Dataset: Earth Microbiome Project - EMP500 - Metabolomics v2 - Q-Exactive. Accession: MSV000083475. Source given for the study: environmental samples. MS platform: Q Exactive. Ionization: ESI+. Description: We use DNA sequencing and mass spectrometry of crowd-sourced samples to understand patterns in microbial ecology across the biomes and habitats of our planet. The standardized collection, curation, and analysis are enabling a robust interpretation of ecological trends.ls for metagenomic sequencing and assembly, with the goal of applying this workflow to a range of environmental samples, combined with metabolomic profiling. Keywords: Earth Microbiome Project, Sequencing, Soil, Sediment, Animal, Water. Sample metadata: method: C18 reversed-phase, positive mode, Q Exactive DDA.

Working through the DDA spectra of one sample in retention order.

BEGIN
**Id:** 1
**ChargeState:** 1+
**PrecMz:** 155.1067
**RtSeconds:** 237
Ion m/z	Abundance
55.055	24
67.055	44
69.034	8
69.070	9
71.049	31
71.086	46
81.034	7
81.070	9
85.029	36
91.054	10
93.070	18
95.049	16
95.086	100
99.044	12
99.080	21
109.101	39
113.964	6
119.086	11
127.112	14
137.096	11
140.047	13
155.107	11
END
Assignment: Ion formula C9H15O2+; adduct and structure open.
Annotated peaks: 155.107: C9H15O2+ precursor; 137.096: C9H13O+; 127.112: C8H15O+; 119.086: C9H11+; 109.101: C8H13+; 99.080: C6H11O+; 99.044: C5H7O2+; 95.086: C7H11+; 95.049: C6H7O+; 93.070: C7H9+; 91.054: C7H7+; 85.029: C4H5O2+; 81.070: C6H9+; 81.034: C5H5O+; 71.086: C5H11+; 71.049: C4H7O+; 69.070: C5H9+; 69.034: C4H5O+; 67.055: C5H7+; 55.055: C4H7+

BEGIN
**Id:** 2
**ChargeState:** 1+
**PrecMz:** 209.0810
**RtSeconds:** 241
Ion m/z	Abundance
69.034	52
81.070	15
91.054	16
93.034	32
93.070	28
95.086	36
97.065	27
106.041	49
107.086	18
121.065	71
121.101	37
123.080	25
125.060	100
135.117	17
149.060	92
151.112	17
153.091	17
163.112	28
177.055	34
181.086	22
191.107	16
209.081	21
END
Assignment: Ion formula C11H13O4+; adduct and structure open.
Annotated peaks: 209.081: C11H13O4+ precursor; 181.086: C10H13O3+; 177.055: C10H9O3+; 153.091: C9H13O2+; 149.060: C9H9O2+; 125.060: C7H9O2+; 123.080: C8H11O+; 121.101: C9H13+; 121.065: C8H9O+; 107.086: C8H11+; 106.041: C7H6O+•; 97.065: C6H9O+; 95.086: C7H11+; 93.070: C7H9+; 93.034: C6H5O+; 91.054: C7H7+; 81.070: C6H9+; 69.034: C4H5O+

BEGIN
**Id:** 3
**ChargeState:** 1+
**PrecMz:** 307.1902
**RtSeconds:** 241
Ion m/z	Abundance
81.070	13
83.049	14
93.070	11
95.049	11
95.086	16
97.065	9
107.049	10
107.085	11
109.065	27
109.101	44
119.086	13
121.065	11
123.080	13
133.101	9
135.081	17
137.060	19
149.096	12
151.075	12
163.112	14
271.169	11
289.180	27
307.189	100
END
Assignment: Ion formula C18H27O4+; adduct and structure open.
Annotated peaks: 307.189: C18H27O4+ precursor; 289.180: C18H25O3+; 271.169: C18H23O2+; 163.112: C11H15O+; 151.075: C9H11O2+; 149.096: C10H13O+; 137.060: C8H9O2+; 135.081: C9H11O+; 133.101: C10H13+; 123.080: C8H11O+; 121.065: C8H9O+; 119.086: C9H11+; 109.101: C8H13+; 109.065: C7H9O+; 107.085: C8H11+; 107.049: C7H7O+; 97.065: C6H9O+; 95.086: C7H11+; 95.049: C6H7O+; 93.070: C7H9+; 83.049: C5H7O+; 81.070: C6H9+

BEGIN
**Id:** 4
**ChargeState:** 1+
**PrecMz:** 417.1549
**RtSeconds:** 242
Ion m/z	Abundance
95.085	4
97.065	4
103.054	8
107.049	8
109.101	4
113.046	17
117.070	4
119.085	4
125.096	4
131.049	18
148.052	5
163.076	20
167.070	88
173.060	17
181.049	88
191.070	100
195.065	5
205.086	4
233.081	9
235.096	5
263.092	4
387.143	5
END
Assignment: Ion formula C22H25O8+; adduct and structure open. Likely class: Furanoid lignans.
Annotated peaks: 387.143: C21H23O7+; 235.096: C13H15O4+; 233.081: C13H13O4+; 205.086: C12H13O3+; 195.065: C10H11O4+; 191.070: C11H11O3+; 181.049: C9H9O4+; 173.060: C11H9O2+; 167.070: C9H11O3+; 163.076: C10H11O2+; 131.049: C9H7O+; 119.085: C9H11+; 107.049: C7H7O+; 103.054: C8H7+; 95.085: C7H11+

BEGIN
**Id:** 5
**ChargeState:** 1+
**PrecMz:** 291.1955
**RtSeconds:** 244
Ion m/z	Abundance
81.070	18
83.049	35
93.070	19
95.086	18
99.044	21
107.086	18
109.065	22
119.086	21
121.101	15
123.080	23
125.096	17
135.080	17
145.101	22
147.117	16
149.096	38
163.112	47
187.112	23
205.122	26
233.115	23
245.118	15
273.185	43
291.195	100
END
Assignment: Ion formula C18H27O3+; adduct and structure open.
Annotated peaks: 291.195: C18H27O3+ precursor; 273.185: C18H25O2+; 205.122: C13H17O2+; 187.112: C13H15O+; 163.112: C11H15O+; 149.096: C10H13O+; 147.117: C11H15+; 145.101: C11H13+; 135.080: C9H11O+; 125.096: C8H13O+; 123.080: C8H11O+; 121.101: C9H13+; 119.086: C9H11+; 109.065: C7H9O+; 107.086: C8H11+; 99.044: C5H7O2+; 95.086: C7H11+; 93.070: C7H9+; 83.049: C5H7O+; 81.070: C6H9+

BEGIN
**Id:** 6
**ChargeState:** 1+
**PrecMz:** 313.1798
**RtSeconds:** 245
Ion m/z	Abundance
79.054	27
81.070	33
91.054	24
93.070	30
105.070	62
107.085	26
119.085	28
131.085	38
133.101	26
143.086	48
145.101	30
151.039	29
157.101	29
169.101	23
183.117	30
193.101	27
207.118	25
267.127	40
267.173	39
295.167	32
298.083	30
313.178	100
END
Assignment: Ion formula C20H25O3+; adduct and structure open.
Annotated peaks: 313.178: C20H25O3+ precursor; 267.173: C19H23O+; 193.101: C15H13+; 183.117: C14H15+; 169.101: C13H13+; 157.101: C12H13+; 151.039: C8H7O3+; 145.101: C11H13+; 143.086: C11H11+; 133.101: C10H13+; 131.085: C10H11+; 119.085: C9H11+; 107.085: C8H11+; 105.070: C8H9+; 93.070: C7H9+; 91.054: C7H7+; 81.070: C6H9+; 79.054: C6H7+

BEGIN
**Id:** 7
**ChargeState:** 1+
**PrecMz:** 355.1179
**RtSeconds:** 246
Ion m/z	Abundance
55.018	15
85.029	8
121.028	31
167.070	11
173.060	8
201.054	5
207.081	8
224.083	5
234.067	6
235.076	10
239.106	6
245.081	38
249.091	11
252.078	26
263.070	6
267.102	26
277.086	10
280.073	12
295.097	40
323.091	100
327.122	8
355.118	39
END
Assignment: Likely formula C20H18O6 ([M+H]+, ion C20H19O6+).
Ranked candidates for C20H18O6 [M+H]+: 8% COC1=C(c2ccc(O)cc2)C2(CO2)C(OC)(c2ccc(O)cc2)C1=O; 3% 3-Hydroxyterphenyllin, COc1cc(-c2ccc(O)cc2)c(OC)c(O)c1-c1ccc(O)c(O)c1; 89% other
Annotated peaks: 355.118: C20H19O6+ precursor; 327.122: C19H19O5+; 323.091: C19H15O5+; 295.097: C18H15O4+; 280.073: C17H12O4+•; 277.086: C18H13O3+; 267.102: C17H15O3+; 263.070: C17H11O3+; 252.078: C16H12O3+•; 249.091: C17H13O2+; 245.081: C14H13O4+; 239.106: C16H15O2+; 235.076: C16H11O2+; 207.081: C15H11O+; 201.054: C12H9O3+; 173.060: C11H9O2+; 167.070: C9H11O3+; 121.028: C7H5O2+; 85.029: C4H5O2+; 55.018: C3H3O+

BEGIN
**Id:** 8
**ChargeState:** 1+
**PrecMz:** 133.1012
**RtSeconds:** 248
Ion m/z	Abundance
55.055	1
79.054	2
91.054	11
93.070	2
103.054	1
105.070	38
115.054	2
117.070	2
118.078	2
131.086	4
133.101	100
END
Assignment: Ion formula C10H13+; adduct and structure open.
Annotated peaks: 133.101: C10H13+ precursor; 117.070: C9H9+; 105.070: C8H9+; 93.070: C7H9+; 91.054: C7H7+; 79.054: C6H7+
